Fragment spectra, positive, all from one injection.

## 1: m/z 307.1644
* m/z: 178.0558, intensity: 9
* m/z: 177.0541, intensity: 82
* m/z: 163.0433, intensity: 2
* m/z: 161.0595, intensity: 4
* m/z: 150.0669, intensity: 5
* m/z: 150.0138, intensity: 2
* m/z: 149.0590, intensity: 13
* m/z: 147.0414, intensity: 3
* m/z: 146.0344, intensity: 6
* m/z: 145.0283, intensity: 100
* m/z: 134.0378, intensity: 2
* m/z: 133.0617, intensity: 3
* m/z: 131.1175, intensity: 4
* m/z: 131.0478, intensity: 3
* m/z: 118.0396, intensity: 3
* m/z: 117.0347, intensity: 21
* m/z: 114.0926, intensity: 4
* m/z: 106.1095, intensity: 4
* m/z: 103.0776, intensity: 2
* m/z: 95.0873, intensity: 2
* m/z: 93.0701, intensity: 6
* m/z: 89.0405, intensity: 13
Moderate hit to N-(4-acetamidobutyl)-3-(4-hydroxy-3-methoxyphenyl)prop-2-enamide, C(CCNC(C)=O)CNC(=O)C=Cc1ccc(O)c(OC)c1; C16H22N2O4 as [M+H]+. The formula is firmer than the structure. Class: Phenylpropanoids and polyketides / Cinnamic acids and derivatives. Eluted at 296 s.
Peak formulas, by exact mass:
131.0478 C9H7O+
131.1175 C6H15N2O+
145.0283 C9H5O2+
149.0590 C9H9O2+
177.0541 C10H9O3+

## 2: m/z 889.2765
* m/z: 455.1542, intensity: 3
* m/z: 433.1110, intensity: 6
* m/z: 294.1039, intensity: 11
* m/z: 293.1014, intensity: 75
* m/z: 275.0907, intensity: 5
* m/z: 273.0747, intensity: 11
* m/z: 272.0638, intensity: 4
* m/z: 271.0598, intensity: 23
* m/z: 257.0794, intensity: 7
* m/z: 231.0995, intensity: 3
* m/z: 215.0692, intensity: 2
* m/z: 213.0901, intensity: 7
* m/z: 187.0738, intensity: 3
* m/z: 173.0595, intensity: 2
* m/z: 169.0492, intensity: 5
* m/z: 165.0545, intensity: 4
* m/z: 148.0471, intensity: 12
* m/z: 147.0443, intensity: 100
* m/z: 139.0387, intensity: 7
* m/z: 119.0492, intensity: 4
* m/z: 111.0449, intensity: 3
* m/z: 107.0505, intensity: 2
Ion formula C42H49O21+; adduct and structure open. This ion alone may not settle the call. (p = 0.94). Eluted at 324 s.
Peak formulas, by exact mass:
139.0387 C7H7O3+
147.0443 C9H7O2+
169.0492 C8H9O4+
213.0901 C14H13O2+
257.0794 C15H13O4+
271.0598 C15H11O5+
273.0747 C15H13O5+
275.0907 C15H15O5+
293.1014 C15H17O6+
433.1110 C21H21O10+

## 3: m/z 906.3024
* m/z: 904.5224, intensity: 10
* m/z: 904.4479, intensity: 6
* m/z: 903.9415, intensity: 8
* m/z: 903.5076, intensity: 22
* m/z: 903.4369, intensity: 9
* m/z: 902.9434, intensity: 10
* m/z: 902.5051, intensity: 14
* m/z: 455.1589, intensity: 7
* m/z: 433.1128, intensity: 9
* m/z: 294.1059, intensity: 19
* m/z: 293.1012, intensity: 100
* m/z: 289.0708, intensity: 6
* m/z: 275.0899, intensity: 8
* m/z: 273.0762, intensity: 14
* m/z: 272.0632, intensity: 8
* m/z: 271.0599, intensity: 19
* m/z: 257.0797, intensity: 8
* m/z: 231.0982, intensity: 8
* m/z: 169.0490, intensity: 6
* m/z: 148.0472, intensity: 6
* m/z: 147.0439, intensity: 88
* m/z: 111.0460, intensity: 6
Ion C42H52NO21+, likely [M+NH4]+ of C42H48O21; structure open. (p = 0.94). Eluted at 325 s.
Chance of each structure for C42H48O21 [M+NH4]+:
CC1OC(OCC2OC(OC3=Cc4c(cc(O)cc4OC4OC(CO)C(O)C(O)C4O)OC3c3ccc(O)cc3)C(O)C(O)C2O)C(O)C(O)C1OC(=O)C=Cc1ccc(O)cc1: 10%
none of these: 90%
Peak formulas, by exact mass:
147.0439 C9H7O2+
169.0490 C8H9O4+
257.0797 C15H13O4+
271.0599 C15H11O5+
273.0762 C15H13O5+
275.0899 C15H15O5+
289.0708 C15H13O6+
293.1012 C15H17O6+
433.1128 C21H21O10+
455.1589 C14H31O16+

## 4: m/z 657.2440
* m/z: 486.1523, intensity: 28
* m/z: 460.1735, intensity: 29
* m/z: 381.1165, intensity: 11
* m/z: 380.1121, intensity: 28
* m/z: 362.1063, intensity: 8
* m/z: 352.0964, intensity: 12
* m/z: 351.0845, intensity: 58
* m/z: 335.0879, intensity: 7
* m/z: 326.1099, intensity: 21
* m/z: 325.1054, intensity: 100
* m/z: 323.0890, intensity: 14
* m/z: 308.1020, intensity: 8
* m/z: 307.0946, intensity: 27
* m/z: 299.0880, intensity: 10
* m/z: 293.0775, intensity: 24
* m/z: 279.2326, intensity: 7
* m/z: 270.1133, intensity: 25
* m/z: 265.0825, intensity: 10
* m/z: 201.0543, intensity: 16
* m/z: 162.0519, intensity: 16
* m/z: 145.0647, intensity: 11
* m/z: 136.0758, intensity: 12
Ion C36H37N2O10+, likely [M+H]+ of C36H36N2O10; structure open. (p = 0.98). Eluted at 355 s.
Chance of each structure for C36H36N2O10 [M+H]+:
COc1cc(C2Oc3c(OC)cc(C=CC(=O)NCC(O)c4ccc(O)cc4)cc3C2C(=O)NCC(O)c2ccc(O)cc2)ccc1O (in silico): 20%
none of these: 80%
Peak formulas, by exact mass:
136.0758 C8H10NO+
145.0647 C10H9O+
201.0543 C12H9O3+
265.0825 C12H13N2O5+
270.1133 C16H16NO3+
293.0775 C13H13N2O6+
299.0880 C12H15N2O7+
307.0946 C19H15O4+
325.1054 C19H17O5+
335.0879 C15H15N2O7+
351.0845 C20H15O6+
352.0964 C23H14NO3+
362.1063 C14H20NO10+
380.1121 C21H18NO6+
460.1735 C27H26NO6+
486.1523 C28H24NO7+

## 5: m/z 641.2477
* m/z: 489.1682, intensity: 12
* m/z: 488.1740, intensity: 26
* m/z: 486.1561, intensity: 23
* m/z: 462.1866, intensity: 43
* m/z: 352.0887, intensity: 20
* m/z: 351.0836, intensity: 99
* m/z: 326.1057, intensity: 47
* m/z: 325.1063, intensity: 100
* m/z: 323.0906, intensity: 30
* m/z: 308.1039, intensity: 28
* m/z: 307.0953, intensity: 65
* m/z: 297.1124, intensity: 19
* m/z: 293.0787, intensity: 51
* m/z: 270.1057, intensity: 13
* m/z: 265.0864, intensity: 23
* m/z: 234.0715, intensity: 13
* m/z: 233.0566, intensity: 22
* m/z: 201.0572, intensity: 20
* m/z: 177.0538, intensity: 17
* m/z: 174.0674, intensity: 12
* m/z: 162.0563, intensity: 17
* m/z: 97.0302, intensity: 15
Ion C36H37N2O9+, likely [M+H]+ of C36H36N2O9; structure open. Class: 2-arylbenzofuran flavonoids. (p = 0.93). Eluted at 383 s.
Chance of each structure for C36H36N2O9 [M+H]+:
COc1cc(C2Oc3c(OC)cc(C=CC(=O)NCCc4ccc(O)cc4)cc3C2C(=O)NCC(O)c2ccc(O)cc2)ccc1O (in silico): 15%
none of these: 85%
Peak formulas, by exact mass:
174.0674 C11H10O2+•
177.0538 C10H9O3+
233.0566 C11H9N2O4+
265.0864 C17H13O3+
297.1124 C18H17O4+
307.0953 C19H15O4+
308.1039 C19H16O4+•
323.0906 C19H15O5+
325.1063 C19H17O5+
326.1057 C21H14N2O2+•
462.1866 C34H24NO+
486.1561 C28H24NO7+
488.1740 C31H24N2O4+•

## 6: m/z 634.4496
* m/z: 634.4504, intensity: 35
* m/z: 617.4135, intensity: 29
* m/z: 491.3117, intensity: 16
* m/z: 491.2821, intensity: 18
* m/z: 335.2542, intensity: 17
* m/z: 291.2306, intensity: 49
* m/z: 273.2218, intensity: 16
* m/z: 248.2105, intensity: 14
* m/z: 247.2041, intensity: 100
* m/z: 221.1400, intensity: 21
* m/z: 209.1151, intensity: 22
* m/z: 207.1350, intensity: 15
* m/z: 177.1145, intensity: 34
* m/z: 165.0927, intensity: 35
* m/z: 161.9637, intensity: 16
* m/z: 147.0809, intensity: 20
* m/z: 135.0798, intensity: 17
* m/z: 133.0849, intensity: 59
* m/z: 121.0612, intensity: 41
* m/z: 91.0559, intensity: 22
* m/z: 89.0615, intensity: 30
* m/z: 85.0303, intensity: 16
Ion formula C33H64NO10+; adduct and structure open. (p = 1.00). Eluted at 570 s.
Peak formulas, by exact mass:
133.0849 C6H13O3+
135.0798 C9H11O+
147.0809 C10H11O+
177.1145 C11H15NO+•
221.1400 C13H19NO2+•
247.2041 C17H27O+
273.2218 C19H29O+
291.2306 C19H31O2+
491.2821 C24H43O10+
634.4504 precursor

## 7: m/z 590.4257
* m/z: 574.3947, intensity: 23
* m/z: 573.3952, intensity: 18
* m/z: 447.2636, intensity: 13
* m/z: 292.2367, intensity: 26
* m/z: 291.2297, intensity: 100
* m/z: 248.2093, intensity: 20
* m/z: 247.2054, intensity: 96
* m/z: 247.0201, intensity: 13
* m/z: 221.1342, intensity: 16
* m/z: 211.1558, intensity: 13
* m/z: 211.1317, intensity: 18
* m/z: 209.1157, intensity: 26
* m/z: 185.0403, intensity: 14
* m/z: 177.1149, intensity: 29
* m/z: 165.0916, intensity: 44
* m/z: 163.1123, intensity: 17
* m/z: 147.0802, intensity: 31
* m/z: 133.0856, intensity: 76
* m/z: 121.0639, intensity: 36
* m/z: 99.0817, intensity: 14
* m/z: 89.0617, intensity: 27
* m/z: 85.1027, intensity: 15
Ion formula C31H60NO9+; adduct and structure open. Class: Benzene and substituted derivatives. (p = 1.00). Eluted at 572 s.
Peak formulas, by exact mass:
121.0639 C8H9O+
147.0802 C10H11O+
163.1123 C11H15O+
165.0916 C10H13O2+
209.1157 C12H17O3+
211.1317 C12H19O3+
247.2054 C17H27O+
291.2297 C19H31O2+
573.3952 C31H57O9+ (loss of NH3)
574.3947 C30H56NO9+ (loss of CH4)

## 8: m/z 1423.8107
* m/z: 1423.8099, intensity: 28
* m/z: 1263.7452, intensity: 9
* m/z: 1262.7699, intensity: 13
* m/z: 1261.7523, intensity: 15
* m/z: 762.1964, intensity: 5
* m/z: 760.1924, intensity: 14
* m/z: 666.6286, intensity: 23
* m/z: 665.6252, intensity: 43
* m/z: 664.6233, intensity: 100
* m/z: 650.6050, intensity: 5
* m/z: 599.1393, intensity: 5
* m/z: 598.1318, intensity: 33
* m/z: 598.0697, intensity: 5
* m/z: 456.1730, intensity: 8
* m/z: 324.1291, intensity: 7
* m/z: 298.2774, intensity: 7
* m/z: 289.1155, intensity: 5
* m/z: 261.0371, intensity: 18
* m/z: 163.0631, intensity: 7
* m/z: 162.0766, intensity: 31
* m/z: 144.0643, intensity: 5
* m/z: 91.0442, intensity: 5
No annotation. Eluted at 631 s.

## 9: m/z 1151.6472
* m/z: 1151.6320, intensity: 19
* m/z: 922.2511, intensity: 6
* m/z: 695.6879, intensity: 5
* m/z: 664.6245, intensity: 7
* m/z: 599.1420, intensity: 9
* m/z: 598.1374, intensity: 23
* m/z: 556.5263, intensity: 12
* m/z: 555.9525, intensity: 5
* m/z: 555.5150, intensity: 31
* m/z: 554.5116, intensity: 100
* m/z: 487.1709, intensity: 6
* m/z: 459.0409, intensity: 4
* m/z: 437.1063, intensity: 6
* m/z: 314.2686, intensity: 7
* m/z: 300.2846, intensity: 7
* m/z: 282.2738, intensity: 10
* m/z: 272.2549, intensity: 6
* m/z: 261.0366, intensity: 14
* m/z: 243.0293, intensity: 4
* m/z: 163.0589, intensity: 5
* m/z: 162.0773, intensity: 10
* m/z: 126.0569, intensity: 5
Unknown. Eluted at 648 s.

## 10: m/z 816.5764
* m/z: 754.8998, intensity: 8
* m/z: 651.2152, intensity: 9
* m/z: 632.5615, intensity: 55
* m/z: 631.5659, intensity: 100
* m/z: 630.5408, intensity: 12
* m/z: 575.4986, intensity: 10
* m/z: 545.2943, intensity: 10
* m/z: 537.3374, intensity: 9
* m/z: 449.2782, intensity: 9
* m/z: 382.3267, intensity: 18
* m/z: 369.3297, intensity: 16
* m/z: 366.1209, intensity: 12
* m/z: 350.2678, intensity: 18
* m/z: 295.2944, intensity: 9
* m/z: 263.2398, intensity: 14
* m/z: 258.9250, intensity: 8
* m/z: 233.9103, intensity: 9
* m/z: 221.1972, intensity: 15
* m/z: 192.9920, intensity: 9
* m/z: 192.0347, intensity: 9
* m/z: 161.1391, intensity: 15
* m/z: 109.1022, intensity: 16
Fragments are those of a phosphatidylserine. Mass fits PS 38:2, C44H82NO10P, as [M+H]+. Sum composition; the individual chains are not resolved. Eluted at 747 s.
Peak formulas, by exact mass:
109.1022 C8H13+
350.2678 C21H36NO3+
366.1209 C18H23O6P+•
631.5659 C41H75O4+
632.5615 C40H74NO4+

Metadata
Species: Solanum tuberosum
MS platform: maXis Impact
Study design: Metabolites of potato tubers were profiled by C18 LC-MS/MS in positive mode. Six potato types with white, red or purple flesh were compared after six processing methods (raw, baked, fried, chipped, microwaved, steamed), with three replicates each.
Treatment: Microwaved
Flesh color: Red
Material: potato tuber
Method: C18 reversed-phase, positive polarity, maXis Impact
Strain: Mountain Rose
Title: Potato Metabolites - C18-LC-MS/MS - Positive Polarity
Keywords: Potato metabolites
